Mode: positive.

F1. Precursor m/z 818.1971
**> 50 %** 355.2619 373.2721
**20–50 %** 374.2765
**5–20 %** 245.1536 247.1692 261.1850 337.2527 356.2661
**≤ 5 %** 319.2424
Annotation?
Unknown. RT = 16.8 min

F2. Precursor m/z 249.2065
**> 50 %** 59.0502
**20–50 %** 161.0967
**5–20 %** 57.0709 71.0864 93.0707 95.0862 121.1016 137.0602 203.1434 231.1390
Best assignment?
Ion C13H29O4+, likely [M+H]+ of C13H28O4; structure open. Likely class: Organooxygen compounds. RT = 16.8 min.
Peak assignments: 57.0709 C4H9+; 59.0502 C3H7O+; 71.0864 C5H11+; 93.0707 C7H9+; 95.0862 C7H11+; 121.1016 C9H13+

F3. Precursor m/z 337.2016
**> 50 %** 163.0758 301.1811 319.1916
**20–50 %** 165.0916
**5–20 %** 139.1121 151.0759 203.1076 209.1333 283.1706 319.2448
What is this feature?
Ion formula C19H29O5+; adduct and structure open. RT = 16.8 min.
Peak assignments: 139.1121 C9H15O+; 151.0759 C9H11O2+; 163.0758 C10H11O2+; 165.0916 C10H13O2+; 203.1076 C13H15O2+; 209.1333 C16H17+; 283.1706 C19H23O2+ (3 H2O lost); 301.1811 C19H25O3+ (2 H2O lost); 319.1916 C19H27O4+ (H2O lost)

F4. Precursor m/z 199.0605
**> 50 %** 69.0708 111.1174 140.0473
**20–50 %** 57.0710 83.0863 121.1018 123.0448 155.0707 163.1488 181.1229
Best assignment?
Ion C9H11O5+, likely [M+H]+ of C9H10O5; structure open. RT = 16.9 min.
Peak assignments: 69.0708 C5H9+; 83.0863 C6H11+; 123.0448 C7H7O2+ (C2H4O3 lost); 140.0473 C7H8O3+•; 155.0707 C8H11O3+ (CO2 lost)
Chance of each structure for C9H10O5 [M+H]+: Syringic acid, COc1cc(C(=O)O)cc(OC)c1O, p=0.28; 3-Hydroxy-4,5-dimethoxybenzoic acid, COc1cc(C(=O)O)cc(O)c1OC, p=0.13; other, p=0.59

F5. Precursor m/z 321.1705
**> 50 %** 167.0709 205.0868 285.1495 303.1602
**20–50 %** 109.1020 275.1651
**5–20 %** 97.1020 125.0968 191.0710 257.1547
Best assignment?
Ion formula C18H25O5+; adduct and structure open. RT = 16.9 min.
Peak assignments: 97.1020 C7H13+; 109.1020 C8H13+; 125.0968 C8H13O+; 167.0709 C9H11O3+; 191.0710 C11H11O3+; 205.0868 C12H13O3+; 257.1547 C17H21O2+ (CH2O2 + H2O lost); 275.1651 C17H23O3+ (CH2O2 lost); 285.1495 C18H21O3+ (2 H2O lost); 303.1602 C18H23O4+ (H2O lost)

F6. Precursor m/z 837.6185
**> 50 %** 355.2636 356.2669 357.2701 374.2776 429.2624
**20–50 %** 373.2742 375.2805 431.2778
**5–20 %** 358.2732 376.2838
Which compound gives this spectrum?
Unknown. RT = 16.9 min

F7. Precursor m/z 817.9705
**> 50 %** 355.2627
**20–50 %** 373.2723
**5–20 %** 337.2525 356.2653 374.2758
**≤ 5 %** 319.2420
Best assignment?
Unassigned. RT = 16.9 min

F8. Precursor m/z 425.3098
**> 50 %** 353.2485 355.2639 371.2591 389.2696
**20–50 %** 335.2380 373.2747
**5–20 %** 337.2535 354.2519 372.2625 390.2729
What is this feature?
Unassigned. RT = 16.9 min

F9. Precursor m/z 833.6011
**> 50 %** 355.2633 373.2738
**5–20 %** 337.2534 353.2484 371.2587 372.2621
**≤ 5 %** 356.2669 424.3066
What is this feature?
Not annotated. RT = 16.9 min

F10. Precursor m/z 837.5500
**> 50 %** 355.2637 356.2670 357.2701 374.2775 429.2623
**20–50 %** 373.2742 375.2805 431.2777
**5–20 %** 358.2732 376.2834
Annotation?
Unknown. RT = 16.9 min

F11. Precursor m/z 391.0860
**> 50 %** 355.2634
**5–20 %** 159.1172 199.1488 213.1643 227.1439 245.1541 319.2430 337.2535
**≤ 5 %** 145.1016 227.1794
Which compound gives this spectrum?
Unassigned. RT = 16.9 min

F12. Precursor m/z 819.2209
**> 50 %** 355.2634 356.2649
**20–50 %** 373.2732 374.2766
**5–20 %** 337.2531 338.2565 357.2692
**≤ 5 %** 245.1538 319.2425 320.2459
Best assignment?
No confident match or formula. RT = 17.0 min

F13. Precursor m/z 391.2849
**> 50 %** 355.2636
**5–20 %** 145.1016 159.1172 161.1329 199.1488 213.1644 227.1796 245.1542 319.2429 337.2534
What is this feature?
[M+H-H2O]+ of cholic acid (C24H40O5); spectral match. CC(CCC(=O)O)C1CCC2C3C(O)CC4CC(O)CCC4(C)C3CC(O)C12C Could also be 1,3,12-Trihydroxycholan-24-oic acid (CC(CCC(=O)O)C1CCC2C3CCC4CC(O)CC(O)C4(C)C3CC(O)C12C). (Lipids and lipid-like molecules > Steroids and steroid derivatives). RT = 17.0 min.
Peak assignments: 145.1016 C11H13+; 159.1172 C12H15+; 161.1329 C12H17+; 199.1488 C15H19+; 213.1644 C16H21+; 245.1542 C16H21O2+; 319.2429 C24H31+ (H8O4 lost); 337.2534 C24H33O+ (3 H2O lost); 355.2636 C24H35O2+ (2 H2O lost)

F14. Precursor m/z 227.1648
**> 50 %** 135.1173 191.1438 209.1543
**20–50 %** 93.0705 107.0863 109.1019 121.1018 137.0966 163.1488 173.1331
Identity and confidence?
Ion formula C13H23O3+; adduct and structure open. RT = 17.0 min.
Peak assignments: 93.0705 C7H9+; 107.0863 C8H11+; 109.1019 C8H13+; 121.1018 C9H13+; 135.1173 C10H15+ (C3H8O3 lost); 137.0966 C9H13O+ (C4H10O2 lost); 163.1488 C12H19+ (CH2O2 + H2O lost); 173.1331 C13H17+ (3 H2O lost); 191.1438 C13H19O+ (2 H2O lost); 209.1543 C13H21O2+ (H2O lost)

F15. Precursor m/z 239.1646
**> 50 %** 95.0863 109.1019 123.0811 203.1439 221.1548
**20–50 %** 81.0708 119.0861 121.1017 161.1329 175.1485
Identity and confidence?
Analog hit: 5-hydroxyculmorin | CC1(C)C(O)CCC2(C)C3C(O)CC2(C)C(O)C31 | [M+H-H2O]+ | delta +1.9793 | +O -CH2. 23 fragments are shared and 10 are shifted. That gives C14H23O3+. The formula is firmer than the structure. RT = 17.0 min.
Peak assignments: 81.0708 C6H9+; 95.0863 C7H11+; 109.1019 C8H13+; 119.0861 C9H11+; 121.1017 C9H13+; 123.0811 C8H11O+; 161.1329 C12H17+ (C2H6O3 lost); 175.1485 C13H19+ (CH2O2 + H2O lost); 203.1439 C14H19O+ (2 H2O lost); 221.1548 C14H21O2+ (H2O lost)

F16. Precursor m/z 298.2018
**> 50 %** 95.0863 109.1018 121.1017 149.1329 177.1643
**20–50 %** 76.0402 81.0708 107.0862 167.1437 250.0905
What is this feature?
Ion formula C16H28NO4+; adduct and structure open. Likely class: Carboxylic acids and derivatives. RT = 17.0 min.
Peak assignments: 76.0402 C2H6NO2+; 81.0708 C6H9+; 95.0863 C7H11+; 107.0862 C8H11+; 109.1018 C8H13+; 121.1017 C9H13+; 149.1329 C11H17+; 167.1437 C11H19O+; 177.1643 C13H21+

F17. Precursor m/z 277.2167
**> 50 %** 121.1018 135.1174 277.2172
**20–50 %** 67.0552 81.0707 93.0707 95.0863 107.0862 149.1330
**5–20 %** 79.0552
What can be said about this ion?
Ion formula C18H29O2+; adduct and structure open. RT = 17.0 min.
Peak assignments: 67.0552 C5H7+; 79.0552 C6H7+; 81.0707 C6H9+; 93.0707 C7H9+; 95.0863 C7H11+; 107.0862 C8H11+; 121.1018 C9H13+; 135.1174 C10H15+; 149.1330 C11H17+; 277.2172 precursor

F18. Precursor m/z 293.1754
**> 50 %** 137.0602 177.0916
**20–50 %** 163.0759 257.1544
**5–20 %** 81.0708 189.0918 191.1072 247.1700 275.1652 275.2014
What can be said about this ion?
Ion C17H25O4+, likely [M+H]+ of C17H24O4; structure open. RT = 17.0 min.
Peak assignments: 81.0708 C6H9+; 137.0602 C8H9O2+; 163.0759 C10H11O2+; 177.0916 C11H13O2+; 189.0918 C12H13O2+; 191.1072 C12H15O2+; 247.1700 C16H23O2+ (CH2O2 lost); 257.1544 C17H21O2+ (2 H2O lost); 275.1652 C17H23O3+ (H2O lost)
Chance of each structure for C17H24O4 [M+H]+: Cc1cc(O)cc2c1OC(C)(CCCC(C)C(=O)O)CC2, p=0.22; Cc1cc(O)cc2c1OC(C)(CCC=C(CO)CO)CC2, p=0.09; other, p=0.69

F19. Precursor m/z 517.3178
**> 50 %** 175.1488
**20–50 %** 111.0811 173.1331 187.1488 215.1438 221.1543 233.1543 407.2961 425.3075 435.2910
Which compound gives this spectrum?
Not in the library, but it fragments like ilexgeninA (CC1CCC2(C(=O)O)CCC3(C)C(=CCC4C5(C)CCC(O)C(C)(C(=O)O)C5CCC43C)C2C1(C)O) offset by +13.9793 = +O -H2. 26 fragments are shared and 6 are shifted. That gives C30H44O7 ([M+H]+). The scaffold is a hypothesis. RT = 17.0 min.
Peak assignments: 173.1331 C13H17+; 175.1488 C13H19+; 187.1488 C14H19+; 215.1438 C15H19O+; 221.1543 C14H21O2+; 233.1543 C15H21O2+; 407.2961 C28H39O2+; 435.2910 C29H39O3+ (CH6O4 lost)

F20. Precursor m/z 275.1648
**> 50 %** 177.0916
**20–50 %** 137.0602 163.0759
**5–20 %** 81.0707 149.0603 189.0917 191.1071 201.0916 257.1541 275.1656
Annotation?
Ion formula C17H23O3+; adduct and structure open. RT = 17.1 min.
Peak assignments: 81.0707 C6H9+; 137.0602 C8H9O2+; 149.0603 C9H9O2+; 163.0759 C10H11O2+; 177.0916 C11H13O2+ (C6H10O lost); 189.0917 C12H13O2+ (C5H10O lost); 191.1071 C12H15O2+ (C5H8O lost); 201.0916 C13H13O2+ (C4H10O lost); 257.1541 C17H21O2+ (H2O lost); 275.1656 precursor

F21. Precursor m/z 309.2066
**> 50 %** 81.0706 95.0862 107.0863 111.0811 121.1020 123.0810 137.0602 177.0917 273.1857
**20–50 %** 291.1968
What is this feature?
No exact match. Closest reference: FA 18:2;O3 ([M+H-2H2O]+ 293.2111), shifted by +15.9949 (+O). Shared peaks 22, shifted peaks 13. That gives C18H29O4+. The scaffold is a hypothesis. RT = 17.1 min.
Peak assignments: 81.0706 C6H9+; 95.0862 C7H11+; 107.0863 C8H11+; 111.0811 C7H11O+; 121.1020 C9H13+; 123.0810 C8H11O+; 137.0602 C8H9O2+; 273.1857 C18H25O2+ (2 H2O lost); 291.1968 C18H27O3+ (H2O lost)

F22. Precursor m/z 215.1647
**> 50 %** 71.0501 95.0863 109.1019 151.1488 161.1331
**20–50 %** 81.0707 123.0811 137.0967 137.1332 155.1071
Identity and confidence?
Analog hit: 3-Hydroxydecanoic acid | CCCCCCCC(O)CC(=O)O | [M+H]+ | delta +26.0157 | +C2H2. (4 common, 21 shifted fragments) Ion C12H23O3+, neutral C12H22O3. The formula is firmer than the structure. RT = 17.1 min.
Peak assignments: 71.0501 C4H7O+; 81.0707 C6H9+; 95.0863 C7H11+; 109.1019 C8H13+; 137.0967 C9H13O+ (C3H10O2 lost); 137.1332 C10H17+ (C2H6O3 lost); 161.1331 C12H17+ (3 H2O lost)

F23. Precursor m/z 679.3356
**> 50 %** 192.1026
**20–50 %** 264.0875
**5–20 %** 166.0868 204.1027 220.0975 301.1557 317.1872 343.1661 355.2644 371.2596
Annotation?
No confident match or formula. RT = 17.1 min

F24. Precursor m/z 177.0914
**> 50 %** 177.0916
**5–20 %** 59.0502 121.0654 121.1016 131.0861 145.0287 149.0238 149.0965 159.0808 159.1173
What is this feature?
Ion formula C11H13O2+; adduct and structure open. Possibly an in-source product of F18. RT = 17.1 min.
Peak assignments: 59.0502 C3H7O+; 121.0654 C8H9O+ (C3H4O lost); 121.1016 C9H13+ (C2O2 lost); 131.0861 C10H11+ (CH2O2 lost); 149.0965 C10H13O+ (CO lost); 159.0808 C11H11O+ (H2O lost); 177.0916 precursor

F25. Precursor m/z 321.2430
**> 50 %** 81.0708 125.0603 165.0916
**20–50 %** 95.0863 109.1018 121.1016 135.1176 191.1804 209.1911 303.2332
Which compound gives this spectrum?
Ion C20H33O3+, likely [M+H]+ of C20H32O3; structure open. RT = 17.1 min.
Peak assignments: 81.0708 C6H9+; 95.0863 C7H11+; 109.1018 C8H13+; 121.1016 C9H13+; 125.0603 C7H9O2+; 135.1176 C10H15+; 165.0916 C10H13O2+; 191.1804 C14H23+; 209.1911 C14H25O+; 303.2332 C20H31O2+ (H2O lost)

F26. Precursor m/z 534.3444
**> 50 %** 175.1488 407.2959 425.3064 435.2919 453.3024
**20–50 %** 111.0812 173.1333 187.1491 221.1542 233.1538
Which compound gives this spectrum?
Ion C30H48NO7+, likely [M+NH4]+ of C30H44O7; structure open. RT = 17.1 min.
Peak assignments: 111.0812 C7H11O+; 173.1333 C13H17+; 175.1488 C13H19+; 187.1491 C14H19+; 221.1542 C14H21O2+; 233.1538 C15H21O2+; 407.2959 C28H39O2+; 425.3064 C28H41O3+; 435.2919 C29H39O3+ (CH9NO4 lost); 453.3024 C29H41O4+ (CH7NO3 lost)

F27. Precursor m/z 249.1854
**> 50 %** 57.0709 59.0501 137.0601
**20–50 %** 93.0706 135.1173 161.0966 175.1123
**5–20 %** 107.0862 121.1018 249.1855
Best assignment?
Ion formula C16H25O2+; adduct and structure open. RT = 17.1 min.
Peak assignments: 57.0709 C4H9+; 59.0501 C3H7O+; 93.0706 C7H9+; 107.0862 C8H11+; 121.1018 C9H13+; 135.1173 C10H15+; 137.0601 C8H9O2+; 161.0966 C11H13O+ (C5H12O lost); 175.1123 C12H15O+ (C4H10O lost); 249.1855 precursor

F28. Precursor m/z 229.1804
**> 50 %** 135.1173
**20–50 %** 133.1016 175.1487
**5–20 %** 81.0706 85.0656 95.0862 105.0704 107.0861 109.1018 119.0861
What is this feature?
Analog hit: 12-Hydroxy lauric acid | O=C(O)CCCCCCCCCCCO | [M+H]+ | delta +12.0000 | +C. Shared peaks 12, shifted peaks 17. So [M+H]+ of C13H24O3. The link is tentative. RT = 17.1 min.
Peak assignments: 81.0706 C6H9+; 85.0656 C5H9O+; 95.0862 C7H11+; 105.0704 C8H9+; 107.0861 C8H11+; 109.1018 C8H13+; 119.0861 C9H11+; 133.1016 C10H13+ (C3H12O3 lost); 135.1173 C10H15+ (C3H10O3 lost); 175.1487 C13H19+ (3 H2O lost)

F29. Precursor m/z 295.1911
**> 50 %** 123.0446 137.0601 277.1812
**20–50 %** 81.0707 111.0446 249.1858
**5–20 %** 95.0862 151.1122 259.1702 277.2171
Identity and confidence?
Ion C17H27O4+, likely [M+H]+ of C17H26O4; structure open. RT = 17.1 min.
Peak assignments: 81.0707 C6H9+; 95.0862 C7H11+; 111.0446 C6H7O2+; 123.0446 C7H7O2+; 137.0601 C8H9O2+; 151.1122 C10H15O+; 249.1858 C16H25O2+ (CH2O2 lost); 259.1702 C17H23O2+ (2 H2O lost); 277.1812 C17H25O3+ (H2O lost)
Chance of each structure for C17H26O4 [M+H]+: O=C(O)CCCCCCCCCCc1cc(O)cc(O)c1 (in silico), p=0.17; 11-(3,4-dihydroxyphenyl)undecanoic acid, O=C(O)CCCCCCCCCCc1ccc(O)c(O)c1, p=0.08; other, p=0.75

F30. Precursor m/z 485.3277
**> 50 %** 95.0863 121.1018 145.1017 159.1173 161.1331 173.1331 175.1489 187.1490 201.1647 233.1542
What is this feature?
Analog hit: Asiatic Acid | CC1CCC2(C(=O)O)CCC3(C)C(=CCC4C5(C)CC(O)C(O)C(C)(CO)C5CCC43C)C2C1C | [M+H-H2O]+ | delta +13.9793 | +O -H2. 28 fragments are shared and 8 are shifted. That gives C30H45O5+. Suggests CH2 oxidized to a carbonyl. The formula is firmer than the structure. RT = 17.1 min.
Peak assignments: 95.0863 C7H11+; 121.1018 C9H13+; 145.1017 C11H13+; 159.1173 C12H15+; 161.1331 C12H17+; 173.1331 C13H17+; 175.1489 C13H19+; 187.1490 C14H19+; 201.1647 C15H21+; 233.1542 C15H21O2+

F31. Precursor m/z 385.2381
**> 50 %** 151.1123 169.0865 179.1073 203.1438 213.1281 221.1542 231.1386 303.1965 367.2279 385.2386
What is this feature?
Ion formula C24H33O4+; adduct and structure open. RT = 17.2 min.
Peak assignments: 151.1123 C10H15O+; 169.0865 C9H13O3+; 179.1073 C11H15O2+; 203.1438 C14H19O+; 213.1281 C15H17O+; 221.1542 C14H21O2+; 231.1386 C15H19O2+; 303.1965 C19H27O3+ (C5H6O lost); 367.2279 C24H31O3+ (H2O lost); 385.2386 precursor

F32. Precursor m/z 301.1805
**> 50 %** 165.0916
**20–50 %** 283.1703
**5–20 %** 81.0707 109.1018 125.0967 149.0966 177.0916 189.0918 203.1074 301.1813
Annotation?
Ion formula C19H25O3+; adduct and structure open. RT = 17.2 min.
Peak assignments: 81.0707 C6H9+; 109.1018 C8H13+; 125.0967 C8H13O+; 149.0966 C10H13O+; 165.0916 C10H13O2+; 177.0916 C11H13O2+; 189.0918 C12H13O2+; 203.1074 C13H15O2+ (C6H10O lost); 283.1703 C19H23O2+ (H2O lost); 301.1813 precursor

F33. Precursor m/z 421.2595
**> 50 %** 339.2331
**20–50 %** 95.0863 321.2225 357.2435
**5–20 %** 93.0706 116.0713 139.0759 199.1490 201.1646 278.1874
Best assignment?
Ion formula C24H37O6+; adduct and structure open. Likely class: Steroids and steroid derivatives. RT = 17.2 min.
Peak assignments: 93.0706 C7H9+; 95.0863 C7H11+; 139.0759 C8H11O2+; 199.1490 C15H19+; 201.1646 C15H21+; 321.2225 C23H29O+; 339.2331 C23H31O2+ (CH6O4 lost); 357.2435 C23H33O3+ (CH2O2 + H2O lost)

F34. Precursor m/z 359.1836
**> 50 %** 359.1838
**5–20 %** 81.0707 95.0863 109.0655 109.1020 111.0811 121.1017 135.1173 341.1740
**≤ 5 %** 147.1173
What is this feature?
Ion C19H28NaO5+, likely [M+Na]+ of C19H28O5; structure open. RT = 17.2 min.
Peak assignments: 81.0707 C6H9+; 95.0863 C7H11+; 109.0655 C7H9O+; 109.1020 C8H13+; 111.0811 C7H11O+; 121.1017 C9H13+; 135.1173 C10H15+; 147.1173 C11H15+; 341.1740 C19H26NaO4+ (H2O lost); 359.1838 precursor

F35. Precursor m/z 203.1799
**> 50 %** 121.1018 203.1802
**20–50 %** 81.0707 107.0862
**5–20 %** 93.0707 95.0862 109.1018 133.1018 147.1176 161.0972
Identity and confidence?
Ion formula C15H23+; adduct and structure open. RT = 17.2 min.
Peak assignments: 81.0707 C6H9+; 93.0707 C7H9+; 95.0862 C7H11+; 107.0862 C8H11+ (C7H12 lost); 109.1018 C8H13+ (C7H10 lost); 121.1018 C9H13+ (C6H10 lost); 133.1018 C10H13+ (C5H10 lost); 147.1176 C11H15+ (C4H8 lost); 203.1802 precursor

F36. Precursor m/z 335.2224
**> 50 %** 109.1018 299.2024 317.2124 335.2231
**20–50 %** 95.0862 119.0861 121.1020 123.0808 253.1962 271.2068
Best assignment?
Ion formula C20H31O4+; adduct and structure open. RT = 17.2 min.
Peak assignments: 95.0862 C7H11+; 109.1018 C8H13+; 119.0861 C9H11+; 121.1020 C9H13+; 123.0808 C8H11O+; 253.1962 C19H25+ (CH6O4 lost); 271.2068 C19H27O+ (CH2O2 + H2O lost); 299.2024 C20H27O2+ (2 H2O lost); 317.2124 C20H29O3+ (H2O lost); 335.2231 precursor
Chance of each structure: trochelioid B, CC1=CCCC(C)(O)C(O)CCC(C)=CC2OC(=O)C(C)=C2CC1 as [M+H]+, p=0.08; crassin, C=C1C(=O)OC2CC1C(O)CC(C)=CCCC(C)=CCCC2(C)O as [M+H]+, p=0.05; C=C1C(=O)OC2C1CC(O)C(C)(O)CCC=C(C)CCCC(C)C2O as [M+H-H2O]+, p=0.05; 12-epi-eunicin, C=C1C(=O)OC2C1CC1OC2C(C)CCCC(C)=CCCC1(C)O as [M+H]+, p=0.04; C=C1C(=O)OC2CC1C(O)CC(C)=CCCC(C)=CC(O)CC2C as [M+H]+, p=0.04; other, p=0.74

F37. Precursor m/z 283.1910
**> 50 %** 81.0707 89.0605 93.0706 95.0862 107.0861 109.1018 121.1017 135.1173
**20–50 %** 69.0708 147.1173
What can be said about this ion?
Ion C16H27O4+, likely [M+H]+ of C16H26O4; structure open. RT = 17.2 min.
Peak assignments: 69.0708 C5H9+; 81.0707 C6H9+; 93.0706 C7H9+; 95.0862 C7H11+; 107.0861 C8H11+; 109.1018 C8H13+; 121.1017 C9H13+; 135.1173 C10H15+; 147.1173 C11H15+

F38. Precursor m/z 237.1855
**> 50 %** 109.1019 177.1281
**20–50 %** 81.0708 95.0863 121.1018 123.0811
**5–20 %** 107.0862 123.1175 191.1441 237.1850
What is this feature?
Ion formula C15H25O2+; adduct and structure open. RT = 17.2 min.
Peak assignments: 81.0708 C6H9+; 95.0863 C7H11+; 107.0862 C8H11+; 109.1019 C8H13+; 121.1018 C9H13+; 123.0811 C8H11O+; 123.1175 C9H15+; 177.1281 C12H17O+ (C3H8O lost); 191.1441 C13H19O+ (C2H6O lost); 237.1850 precursor

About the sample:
Sample origin: Mus musculus
Instrument: Q-Exactive
Study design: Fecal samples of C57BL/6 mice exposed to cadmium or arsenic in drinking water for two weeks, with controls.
Time: 2 weeks exposure
Method: nanoLC Q-Exactive positive DDA
Strain: C57BL/6
Medium: drinking water
Material: feces
Study: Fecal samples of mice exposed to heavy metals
